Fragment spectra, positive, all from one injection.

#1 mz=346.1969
98.031 = 8%, 110.064 = 5%, 116.074 = 14%, 127.088 = 13% <C6H11N2O+>, 141.104 = 42%, 142.090 = 27%, 152.074 = 17%, 156.105 = 19%, 169.098 = 20% <C8H13N2O2+>, 183.114 = 14% <C9H15N2O2+>, 186.125 = 47% <C8H16N3O2+>, 187.109 = 100% <C8H15N2O3+>, 188.111 = 6%, 192.113 = 5%, 200.132 = 6%, 201.127 = 78%, 202.128 = 19%, 211.110 = 6% <C10H15N2O3+>, 229.123 = 15% <C13H15N3O+•>, 265.170 = 5%, 309.147 = 6%, 326.161 = 5%
Call: Likely formula C15H27N3O6 ([M+H]+, ion C15H28N3O6+). tR 2.3 min.

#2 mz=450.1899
99.060 = 42%, 112.043 = 9%, 127.054 = 16% <C10H7+>, 130.053 = 79% <C8H6N2+•>, 145.063 = 100% <C8H7N3+•>, 146.068 = 6%, 153.070 = 28%, 159.087 = 10%, 160.008 = 6% <CH6NO8+>, 175.081 = 11%, 177.034 = 92%, 178.020 = 24% <C8H6N2OS+•>, 181.062 = 28% <C8H9N2O3+>, 182.065 = 6%, 195.045 = 33%, 199.072 = 69% <C8H11N2O4+>, 211.074 = 11% <C9H11N2O4+>, 231.044 = 18%, 243.042 = 7% <C12H7N2O4+>, 256.091 = 16%, 288.064 = 13%, 306.077 = 12% <C10H16N3O6S+>
Call: Likely formula C18H31N3O8S ([M+H]+, ion C18H32N3O8S+). Likely class: Carboxylic acids and derivatives. tR 2.8 min.

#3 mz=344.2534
118.090 = 6%, 132.092 = 5%, 132.106 = 10%, 137.064 = 11%, 142.124 = 7% <C8H16NO+>, 146.118 = 5% <C7H16NO2+>, 155.075 = 38%, 156.074 = 7%, 185.166 = 100% <C10H21N2O+>, 186.168 = 12%, 187.147 = 10% <C9H19N2O2+>, 199.180 = 17%, 201.124 = 6% <C9H17N2O3+>, 213.125 = 6% <C10H17N2O3+>, 213.160 = 10% <C11H21N2O2+>, 215.136 = 9%, 229.160 = 10% <C16H21O+>, 231.171 = 29% <C11H23N2O3+>, 232.179 = 5%, 233.142 = 5%, 245.192 = 7%, 342.194 = 5%
Call: Likely formula C17H33N3O4 ([M+H]+, ion C17H34N3O4+). tR 3.0 min.

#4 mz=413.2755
107.059 = 3%, 116.074 = 27%, 144.101 = 3%, 157.135 = 100% <C8H17N2O+>, 179.066 = 3%, 184.072 = 4%, 185.129 = 32% <C9H17N2O2+>, 186.134 = 10%, 187.142 = 4%, 196.094 = 3%, 201.121 = 7%, 204.066 = 5%, 207.056 = 3%, 220.061 = 5% <C11H10NO4+>, 222.078 = 29% <C11H12NO4+>, 227.175 = 3%, 229.156 = 8% <C11H21N2O3+>, 241.071 = 3%, 266.078 = 4%, 269.110 = 4%, 283.075 = 3%, 366.185 = 3%
Call: Likely formula C20H36N4O5 ([M+H]+, ion C20H37N4O5+). Likely class: Polypeptides. tR 3.1 min.
Structure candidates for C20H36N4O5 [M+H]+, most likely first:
CCC(C)C(NC(=O)C(C)N)C(=O)NC(CC(C)C)C(=O)N1CCCC1C(=O)O (in silico) 4%
CC(C)CC(NC(=O)C(C)N)C(=O)NC(CC(C)C)C(=O)N1CCCC1C(=O)O (in silico) 3%
CCC(C)C(NC(=O)C(C)N)C(=O)NC(C(=O)N1CCCC1C(=O)O)C(C)CC (in silico) 3%
CCC(C)C(NC(=O)C(CC(C)C)NC(=O)C(C)N)C(=O)N1CCCC1C(=O)O (in silico) 3%
none of these 87%

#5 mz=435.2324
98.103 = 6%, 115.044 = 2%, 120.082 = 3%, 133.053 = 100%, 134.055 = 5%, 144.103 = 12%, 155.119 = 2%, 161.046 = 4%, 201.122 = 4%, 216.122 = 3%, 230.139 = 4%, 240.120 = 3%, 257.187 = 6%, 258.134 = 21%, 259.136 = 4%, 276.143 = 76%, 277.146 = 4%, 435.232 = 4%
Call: Unassigned. tR 3.1 min.

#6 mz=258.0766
102.096 = 6%, 120.046 = 6%, 121.034 = 5%, 122.042 = 8%, 123.046 = 17%, 127.039 = 4% <C6H7O3+>, 137.027 = 11%, 149.026 = 7%, 150.033 = 5% <C8H6O3+•>, 170.062 = 7%, 184.085 = 4%, 185.062 = 6% <C12H9O2+ (loss of C2H3NO2)>, 188.075 = 7%, 202.109 = 5%, 212.071 = 17% <C13H10NO2+ (loss of CH2O2)>, 213.056 = 30% <C13H9O3+ (loss of CH3NO)>, 215.061 = 9%, 216.065 = 4%, 230.083 = 16% <C13H12NO3+ (loss of CO)>, 240.067 = 33% <C14H10NO3+ (loss of H2O)>, 241.055 = 9%, 258.076 = 100% <precursor>
Call: Likely formula C14H11NO4 ([M+H]+, ion C14H12NO4+). tR 3.3 min.
Structure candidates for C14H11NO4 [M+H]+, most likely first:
Clitocybin A, O=C1c2cc(O)cc(O)c2CN1c1ccc(O)cc1 14%
none of these 86%

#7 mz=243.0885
102.094 = 4%, 103.060 = 8%, 107.056 = 3%, 116.055 = 5%, 130.069 = 7%, 131.074 = 3%, 145.053 = 4%, 145.077 = 16% <C9H9N2+ (loss of C3H2N2O2)>, 157.068 = 4%, 170.072 = 23% <C10H8N3+ (loss of C2H3NO2)>, 172.089 = 100% <C10H10N3+ (loss of C2HNO2)>, 173.092 = 10%, 190.099 = 5%, 198.067 = 55% <C11H8N3O+ (loss of CH3NO)>, 198.185 = 3%, 199.067 = 9%, 200.084 = 14% <C11H10N3O+ (loss of HNCO)>, 215.094 = 4%, 216.078 = 99% <C11H10N3O2+ (loss of HCN)>, 217.080 = 14%, 220.094 = 3%, 243.088 = 50% <precursor>
Call: Level 2: lumichrome | C12H10N4O2 | [M+H]+ | Cc1cc2nc3[nH]c(=O)[nH]c(=O)c3nc2cc1C. (Organoheterocyclic compounds > Pteridines and derivatives). tR 3.3 min.

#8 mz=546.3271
116.078 = 16%, 120.084 = 30%, 143.119 = 7% <C7H15N2O+>, 173.092 = 4% <C7H13N2O3+>, 178.052 = 5%, 203.144 = 5% <C14H19O+>, 205.096 = 10%, 206.045 = 14%, 209.106 = 4%, 233.166 = 100% <C14H21N2O+>, 234.164 = 16% <C15H22O2+•>, 261.162 = 68% <C15H21N2O2+>, 262.165 = 17%, 290.182 = 10% <C11H24N5O4+>, 318.140 = 7% <C11H20N5O6+>, 318.181 = 99%, 319.184 = 13%, 331.058 = 4%, 403.270 = 13%, 431.253 = 4%, 530.260 = 4%, 546.325 = 6% <precursor>
Call: Likely formula C28H43N5O6 ([M+H]+, ion C28H44N5O6+). Likely class: Polypeptides. tR 3.8 min.

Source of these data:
Organism or sample type: Trachymyrmex septentrionalis fungus garden with Trichoderma
MS platform: impact
Preparation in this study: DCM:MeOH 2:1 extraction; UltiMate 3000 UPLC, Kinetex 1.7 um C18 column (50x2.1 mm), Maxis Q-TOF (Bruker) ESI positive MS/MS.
Extract: dichloromethane-methanol 2:1
Material: fungus garden
Project: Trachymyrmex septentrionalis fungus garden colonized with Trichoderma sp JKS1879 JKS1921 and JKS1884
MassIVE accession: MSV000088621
